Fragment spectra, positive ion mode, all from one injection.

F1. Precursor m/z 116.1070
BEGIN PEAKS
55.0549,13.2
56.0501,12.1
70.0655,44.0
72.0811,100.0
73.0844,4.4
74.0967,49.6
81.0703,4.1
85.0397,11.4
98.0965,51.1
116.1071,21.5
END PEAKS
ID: The ion is C6H14NO+. Class: Organooxygen compounds. tR 4.6 min.
Peak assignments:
- m/z 116.1071 C6H14NO+ (precursor)
- m/z 98.0965 C6H12N+
- m/z 81.0703 C6H9+
- m/z 74.0967 C4H12N+
- m/z 72.0811 C4H10N+
- m/z 70.0655 C4H8N+
- m/z 56.0501 C3H6N+
- m/z 55.0549 C4H7+

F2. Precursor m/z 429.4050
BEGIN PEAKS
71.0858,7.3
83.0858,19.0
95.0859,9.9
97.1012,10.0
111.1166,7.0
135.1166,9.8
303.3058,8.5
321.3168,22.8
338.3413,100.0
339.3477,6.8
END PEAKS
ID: The ion is C25H53N2O3+. tR 2.8 min.
Peak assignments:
- m/z 338.3413 C22H44NO+
- m/z 321.3168 C22H41O+
- m/z 303.3058 C22H39+
- m/z 135.1166 C10H15+
- m/z 111.1166 C8H15+
- m/z 97.1012 C7H13+
- m/z 95.0859 C7H11+
- m/z 83.0858 C6H11+
- m/z 71.0858 C5H11+

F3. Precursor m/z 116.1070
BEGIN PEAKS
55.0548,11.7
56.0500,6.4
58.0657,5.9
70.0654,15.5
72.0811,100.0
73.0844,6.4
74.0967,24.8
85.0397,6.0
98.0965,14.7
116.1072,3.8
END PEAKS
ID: The ion is C6H14NO+. tR 5.7 min.
Peak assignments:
- m/z 116.1072 C6H14NO+ (precursor)
- m/z 98.0965 C6H12N+
- m/z 74.0967 C4H12N+
- m/z 72.0811 C4H10N+
- m/z 70.0654 C4H8N+
- m/z 58.0657 C3H8N+
- m/z 56.0500 C3H6N+
- m/z 55.0548 C4H7+

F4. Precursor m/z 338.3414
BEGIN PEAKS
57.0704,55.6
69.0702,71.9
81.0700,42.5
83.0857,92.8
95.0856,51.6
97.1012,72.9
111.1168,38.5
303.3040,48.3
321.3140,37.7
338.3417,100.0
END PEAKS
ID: The ion is C22H44NO+. Class: Fatty Acyls. tR 2.7 min.
Peak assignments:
- m/z 338.3417 C22H44NO+ (precursor)
- m/z 321.3140 C22H41O+
- m/z 303.3040 C22H39+
- m/z 111.1168 C8H15+
- m/z 97.1012 C7H13+
- m/z 95.0856 C7H11+
- m/z 83.0857 C6H11+
- m/z 81.0700 C6H9+
- m/z 69.0702 C5H9+
- m/z 57.0704 C4H9+

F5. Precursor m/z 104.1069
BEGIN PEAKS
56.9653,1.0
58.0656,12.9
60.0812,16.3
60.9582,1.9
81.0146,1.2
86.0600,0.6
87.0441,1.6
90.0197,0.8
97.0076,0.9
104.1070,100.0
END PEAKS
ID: The ion is C5H14NO+. Class: Organonitrogen compounds. tR 0.3 min.
Peak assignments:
- m/z 104.1070 C5H14NO+ (precursor)
- m/z 60.0812 C3H10N+
- m/z 58.0656 C3H8N+

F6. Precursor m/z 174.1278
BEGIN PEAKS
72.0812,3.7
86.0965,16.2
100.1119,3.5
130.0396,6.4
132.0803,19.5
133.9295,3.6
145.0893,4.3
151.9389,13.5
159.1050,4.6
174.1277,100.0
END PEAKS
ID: The ion is C12H16N+. tR 2.4 min.
Peak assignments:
- m/z 174.1277 C12H16N+ (precursor)
- m/z 159.1050 C11H13N+•
- m/z 145.0893 C10H11N+•
- m/z 132.0803 C9H10N+
- m/z 86.0965 C5H12N+
- m/z 72.0812 C4H10N+

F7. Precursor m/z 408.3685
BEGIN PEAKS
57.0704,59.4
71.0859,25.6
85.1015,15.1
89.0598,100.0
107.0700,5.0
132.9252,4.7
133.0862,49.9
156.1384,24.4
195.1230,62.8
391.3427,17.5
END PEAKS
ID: The ion is C22H50NO5+. Class: Organooxygen compounds. tR 2.8 min.
Peak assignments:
- m/z 391.3427 C22H47O5+
- m/z 195.1230 C8H19O5+
- m/z 156.1384 C9H18NO+
- m/z 107.0700 C4H11O3+
- m/z 85.1015 C6H13+
- m/z 71.0859 C5H11+
- m/z 57.0704 C4H9+
